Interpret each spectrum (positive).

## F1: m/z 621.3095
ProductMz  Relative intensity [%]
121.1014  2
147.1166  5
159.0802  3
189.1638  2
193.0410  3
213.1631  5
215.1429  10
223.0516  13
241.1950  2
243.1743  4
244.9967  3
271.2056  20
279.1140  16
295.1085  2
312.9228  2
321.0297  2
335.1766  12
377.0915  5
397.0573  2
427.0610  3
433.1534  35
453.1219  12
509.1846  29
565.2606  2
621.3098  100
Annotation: Ion C33H51O7P2+, likely [M+H]+ of C33H50O7P2; structure open. RT 2230 s.
Peak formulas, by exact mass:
121.1014: C9H13+
147.1166: C11H15+
159.0802: C11H11O+
189.1638: C14H21+
213.1631: C16H21+
215.1429: C15H19O+
223.0516: C11H12O3P+
241.1950: C18H25+
243.1743: C17H23O+
244.9967: C5H11O7P2+
271.2056: C19H27O+
279.1140: C15H20O3P+
295.1085: C15H20O4P+
335.1766: C19H28O3P+
377.0915: C15H23O7P2+
433.1534: C19H31O7P2+
453.1219: C21H27O7P2+
509.1846: C25H35O7P2+
621.3098: C33H51O7P2+ (precursor)
Ranked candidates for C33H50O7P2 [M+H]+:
CC(C)(C)c1ccc(OP2OCC3(CO2)COP(=O)(Oc2ccc(C(C)(C)C)cc2C(C)(C)C)OC3)c(C(C)(C)C)c1 0.30
CC(C)(C)c1ccc(OP2(=O)OCC3(CO2)COP(=O)(c2ccc(C(C)(C)C)cc2C(C)(C)C)OC3)c(C(C)(C)C)c1 (in silico) 0.04
none of these 0.66

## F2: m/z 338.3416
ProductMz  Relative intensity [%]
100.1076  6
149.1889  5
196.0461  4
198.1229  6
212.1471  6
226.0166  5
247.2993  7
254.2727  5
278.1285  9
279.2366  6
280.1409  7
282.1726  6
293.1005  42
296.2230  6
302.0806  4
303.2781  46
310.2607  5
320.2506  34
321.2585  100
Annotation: Unassigned. RT 2240 s.

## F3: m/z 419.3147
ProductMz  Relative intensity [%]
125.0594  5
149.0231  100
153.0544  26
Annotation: Composition C26H43O4+; not identified further. Likely class: Benzene and substituted derivatives. RT 2051 s.
Peak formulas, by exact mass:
125.0594: C7H9O2+
149.0231: C8H5O3+
153.0544: C8H9O3+
Ranked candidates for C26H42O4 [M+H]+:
Diisononyl phthalate, CC(C)CCCCCCOC(=O)c1ccccc1C(=O)OCCCCCCC(C)C 0.08
Octyl decyl phthalate, CCCCCCCCCCOC(=O)c1ccccc1C(=O)OCCCCCCCC 0.06
Dinonyl phthalate, CCCCCCCCCOC(=O)c1ccccc1C(=O)OCCCCCCCCC 0.04
none of these 0.82

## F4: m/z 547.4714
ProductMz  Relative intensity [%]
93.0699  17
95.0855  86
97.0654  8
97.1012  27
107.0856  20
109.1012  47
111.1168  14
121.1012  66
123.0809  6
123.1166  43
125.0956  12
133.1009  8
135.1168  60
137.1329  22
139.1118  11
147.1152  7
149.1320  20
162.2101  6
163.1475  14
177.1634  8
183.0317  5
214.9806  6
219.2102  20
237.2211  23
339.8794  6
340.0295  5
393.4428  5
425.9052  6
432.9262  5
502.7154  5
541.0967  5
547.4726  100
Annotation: Composition C35H63O4+; not identified further. Likely class: Glycerolipids. RT 2161 s.
Peak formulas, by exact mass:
93.0699: C7H9+
95.0855: C7H11+
97.0654: C6H9O+
97.1012: C7H13+
107.0856: C8H11+
109.1012: C8H13+
111.1168: C8H15+
121.1012: C9H13+
123.0809: C8H11O+
123.1166: C9H15+
125.0956: C8H13O+
133.1009: C10H13+
135.1168: C10H15+
137.1329: C10H17+
139.1118: C9H15O+
149.1320: C11H17+
163.1475: C12H19+
177.1634: C13H21+
219.2102: C16H27+
237.2211: C16H29O+
547.4726: C35H63O4+ (precursor)

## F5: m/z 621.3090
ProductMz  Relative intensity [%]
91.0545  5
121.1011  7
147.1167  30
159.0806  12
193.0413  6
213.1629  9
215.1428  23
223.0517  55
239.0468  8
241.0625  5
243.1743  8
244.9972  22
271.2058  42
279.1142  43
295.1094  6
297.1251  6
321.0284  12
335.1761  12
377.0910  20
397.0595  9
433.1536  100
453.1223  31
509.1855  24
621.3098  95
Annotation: Ion C33H51O7P2+, likely [M+H]+ of C33H50O7P2; structure open. RT 2142 s.
Peak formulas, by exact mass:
91.0545: C7H7+
121.1011: C9H13+
147.1167: C11H15+
159.0806: C11H11O+
213.1629: C16H21+
215.1428: C15H19O+
223.0517: C11H12O3P+
239.0468: C11H12O4P+
241.0625: C11H14O4P+
243.1743: C17H23O+
244.9972: C5H11O7P2+
271.2058: C19H27O+
279.1142: C15H20O3P+
295.1094: C15H20O4P+
297.1251: C15H22O4P+
321.0284: C11H15O7P2+
377.0910: C15H23O7P2+
397.0595: C17H19O7P2+
433.1536: C19H31O7P2+
453.1223: C21H27O7P2+
509.1855: C25H35O7P2+
621.3098: C33H51O7P2+ (precursor)
Ranked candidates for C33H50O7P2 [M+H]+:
CC(C)(C)c1ccc(OP2OCC3(CO2)COP(=O)(Oc2ccc(C(C)(C)C)cc2C(C)(C)C)OC3)c(C(C)(C)C)c1 0.30
CC(C)(C)c1ccc(OP2(=O)OCC3(CO2)COP(=O)(c2ccc(C(C)(C)C)cc2C(C)(C)C)OC3)c(C(C)(C)C)c1 (in silico) 0.04
none of these 0.66

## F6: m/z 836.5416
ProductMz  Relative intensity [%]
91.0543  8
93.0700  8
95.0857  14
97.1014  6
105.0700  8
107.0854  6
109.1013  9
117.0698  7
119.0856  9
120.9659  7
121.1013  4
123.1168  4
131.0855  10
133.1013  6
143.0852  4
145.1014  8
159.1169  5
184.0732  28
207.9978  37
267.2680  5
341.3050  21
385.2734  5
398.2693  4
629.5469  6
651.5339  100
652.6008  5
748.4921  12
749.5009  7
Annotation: Lipid: PS 40:6 (C46H78NO10P, [M+H]+). Sum composition; the individual chains are not resolved. RT 1994 s.
Peak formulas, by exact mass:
91.0543: C7H7+
93.0700: C7H9+
95.0857: C7H11+
97.1014: C7H13+
105.0700: C8H9+
107.0854: C8H11+
109.1013: C8H13+
117.0698: C9H9+
119.0856: C9H11+
121.1013: C9H13+
123.1168: C9H15+
131.0855: C10H11+
133.1013: C10H13+
143.0852: C11H11+
145.1014: C11H13+
159.1169: C12H15+
267.2680: C18H35O+
341.3050: C21H41O3+
385.2734: C25H37O3+
398.2693: C25H36NO3+
652.6008: C44H78NO2+
748.4921: C42H71NO8P+ loss of C4H8O2

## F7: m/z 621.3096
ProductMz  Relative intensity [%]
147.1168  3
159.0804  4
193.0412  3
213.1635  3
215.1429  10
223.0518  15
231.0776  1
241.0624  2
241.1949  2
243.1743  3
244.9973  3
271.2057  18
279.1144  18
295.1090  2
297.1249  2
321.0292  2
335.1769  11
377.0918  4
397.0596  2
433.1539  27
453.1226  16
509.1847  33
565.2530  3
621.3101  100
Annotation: Ion C33H51O7P2+, likely [M+H]+ of C33H50O7P2; structure open. RT 2070 s.
Peak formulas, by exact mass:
147.1168: C11H15+
159.0804: C11H11O+
213.1635: C16H21+
215.1429: C15H19O+
223.0518: C11H12O3P+
231.0776: C10H16O4P+
241.0624: C11H14O4P+
241.1949: C18H25+
243.1743: C17H23O+
244.9973: C5H11O7P2+
271.2057: C19H27O+
279.1144: C15H20O3P+
295.1090: C15H20O4P+
297.1249: C15H22O4P+
321.0292: C11H15O7P2+
335.1769: C19H28O3P+
377.0918: C15H23O7P2+
397.0596: C17H19O7P2+
433.1539: C19H31O7P2+
453.1226: C21H27O7P2+
509.1847: C25H35O7P2+
621.3101: C33H51O7P2+ (precursor)
Ranked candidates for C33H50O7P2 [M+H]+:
CC(C)(C)c1ccc(OP2OCC3(CO2)COP(=O)(Oc2ccc(C(C)(C)C)cc2C(C)(C)C)OC3)c(C(C)(C)C)c1 0.30
CC(C)(C)c1ccc(OP2(=O)OCC3(CO2)COP(=O)(c2ccc(C(C)(C)C)cc2C(C)(C)C)OC3)c(C(C)(C)C)c1 (in silico) 0.04
none of these 0.66

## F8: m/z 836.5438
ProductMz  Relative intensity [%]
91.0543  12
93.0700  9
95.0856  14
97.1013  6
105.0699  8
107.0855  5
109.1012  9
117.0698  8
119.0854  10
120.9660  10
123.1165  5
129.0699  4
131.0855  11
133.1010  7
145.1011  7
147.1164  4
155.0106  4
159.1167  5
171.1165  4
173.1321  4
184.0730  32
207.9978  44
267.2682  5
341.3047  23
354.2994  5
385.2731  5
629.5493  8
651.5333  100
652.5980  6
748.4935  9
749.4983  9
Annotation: Lipid: PS 40:6 (C46H78NO10P, [M+H]+). RT 2131 s.
Peak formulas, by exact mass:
91.0543: C7H7+
93.0700: C7H9+
95.0856: C7H11+
97.1013: C7H13+
105.0699: C8H9+
107.0855: C8H11+
109.1012: C8H13+
117.0698: C9H9+
119.0854: C9H11+
123.1165: C9H15+
129.0699: C10H9+
131.0855: C10H11+
133.1010: C10H13+
145.1011: C11H13+
147.1164: C11H15+
155.0106: C3H8O5P+
159.1167: C12H15+
171.1165: C13H15+
173.1321: C13H17+
267.2682: C18H35O+
341.3047: C21H41O3+
354.2994: C21H40NO3+
629.5493: C41H73O4+
748.4935: C42H71NO8P+ loss of C4H8O2

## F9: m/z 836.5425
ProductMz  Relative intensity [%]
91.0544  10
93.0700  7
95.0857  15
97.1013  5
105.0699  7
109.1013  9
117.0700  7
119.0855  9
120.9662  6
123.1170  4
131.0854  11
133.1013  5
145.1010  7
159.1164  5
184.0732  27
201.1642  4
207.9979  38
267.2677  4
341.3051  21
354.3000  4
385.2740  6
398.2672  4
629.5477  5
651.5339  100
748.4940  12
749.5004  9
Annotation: Level 3: PS 40:6 | C46H78NO10P | [M+H]+. RT 1933 s.
Peak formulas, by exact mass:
91.0544: C7H7+
93.0700: C7H9+
95.0857: C7H11+
97.1013: C7H13+
105.0699: C8H9+
109.1013: C8H13+
117.0700: C9H9+
119.0855: C9H11+
123.1170: C9H15+
131.0854: C10H11+
133.1013: C10H13+
145.1010: C11H13+
159.1164: C12H15+
201.1642: C15H21+
267.2677: C18H35O+
341.3051: C21H41O3+
354.3000: C21H40NO3+
385.2740: C25H37O3+
629.5477: C41H73O4+
748.4940: C42H71NO8P+ loss of C4H8O2

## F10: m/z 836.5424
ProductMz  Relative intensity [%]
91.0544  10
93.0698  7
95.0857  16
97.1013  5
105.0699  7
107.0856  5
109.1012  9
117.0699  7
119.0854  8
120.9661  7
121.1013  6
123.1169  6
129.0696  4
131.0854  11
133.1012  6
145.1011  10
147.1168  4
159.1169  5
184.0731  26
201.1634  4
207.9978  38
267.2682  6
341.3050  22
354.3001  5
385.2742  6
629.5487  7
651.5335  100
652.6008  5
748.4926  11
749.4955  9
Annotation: phosphatidylserine; PS 40:6; C46H78NO10P; [M+H]+. Only the total of carbons and double bonds is known. RT 2063 s.
Peak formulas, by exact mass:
91.0544: C7H7+
93.0698: C7H9+
95.0857: C7H11+
97.1013: C7H13+
105.0699: C8H9+
107.0856: C8H11+
109.1012: C8H13+
117.0699: C9H9+
119.0854: C9H11+
121.1013: C9H13+
123.1169: C9H15+
129.0696: C10H9+
131.0854: C10H11+
133.1012: C10H13+
145.1011: C11H13+
147.1168: C11H15+
159.1169: C12H15+
201.1634: C15H21+
267.2682: C18H35O+
341.3050: C21H41O3+
354.3001: C21H40NO3+
385.2742: C25H37O3+
629.5487: C41H73O4+
652.6008: C44H78NO2+
748.4926: C42H71NO8P+ loss of C4H8O2

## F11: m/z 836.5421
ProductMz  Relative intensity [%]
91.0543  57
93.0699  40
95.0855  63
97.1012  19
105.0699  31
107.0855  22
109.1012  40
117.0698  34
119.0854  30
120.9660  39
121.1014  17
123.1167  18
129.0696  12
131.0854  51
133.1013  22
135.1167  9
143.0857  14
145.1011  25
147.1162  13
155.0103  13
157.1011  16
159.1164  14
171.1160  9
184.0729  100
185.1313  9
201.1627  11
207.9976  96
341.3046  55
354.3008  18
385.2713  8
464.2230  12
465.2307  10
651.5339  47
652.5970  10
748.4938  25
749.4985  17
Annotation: PS 40:6, C46H78NO10P, [M+H]+; phosphatidylserine by its class-specific fragments. Sum composition; the individual chains are not resolved. RT 1872 s.
Peak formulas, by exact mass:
91.0543: C7H7+
93.0699: C7H9+
95.0855: C7H11+
97.1012: C7H13+
105.0699: C8H9+
107.0855: C8H11+
109.1012: C8H13+
117.0698: C9H9+
119.0854: C9H11+
121.1014: C9H13+
123.1167: C9H15+
129.0696: C10H9+
131.0854: C10H11+
133.1013: C10H13+
135.1167: C10H15+
143.0857: C11H11+
145.1011: C11H13+
147.1162: C11H15+
155.0103: C3H8O5P+
157.1011: C12H13+
159.1164: C12H15+
171.1160: C13H15+
341.3046: C21H41O3+
354.3008: C21H40NO3+
385.2713: C18H42O6P+
748.4938: C42H71NO8P+ loss of C4H8O2

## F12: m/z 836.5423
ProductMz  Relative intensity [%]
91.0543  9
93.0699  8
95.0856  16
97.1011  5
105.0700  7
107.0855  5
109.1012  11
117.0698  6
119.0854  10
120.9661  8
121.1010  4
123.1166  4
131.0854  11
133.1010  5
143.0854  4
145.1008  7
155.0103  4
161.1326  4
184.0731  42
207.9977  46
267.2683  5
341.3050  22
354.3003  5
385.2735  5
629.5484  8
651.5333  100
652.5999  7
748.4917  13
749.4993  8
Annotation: Fragments are those of a phosphatidylserine. Mass fits PS 40:6, C46H78NO10P, as [M+H]+. Sum composition; the individual chains are not resolved. RT 2199 s.
Peak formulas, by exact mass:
91.0543: C7H7+
93.0699: C7H9+
95.0856: C7H11+
97.1011: C7H13+
105.0700: C8H9+
107.0855: C8H11+
109.1012: C8H13+
117.0698: C9H9+
119.0854: C9H11+
121.1010: C9H13+
123.1166: C9H15+
131.0854: C10H11+
133.1010: C10H13+
143.0854: C11H11+
145.1008: C11H13+
155.0103: C3H8O5P+
161.1326: C12H17+
267.2683: C18H35O+
341.3050: C21H41O3+
354.3003: C21H40NO3+
385.2735: C25H37O3+
629.5484: C41H73O4+
652.5999: C44H78NO2+
748.4917: C42H71NO8P+ loss of C4H8O2

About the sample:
Sample origin: Mus musculus
Mass spectrometer: LTQ Orbitrap Velos
Time: 2 days
Method: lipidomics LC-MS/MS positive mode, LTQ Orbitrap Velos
Material: lung
Dataset: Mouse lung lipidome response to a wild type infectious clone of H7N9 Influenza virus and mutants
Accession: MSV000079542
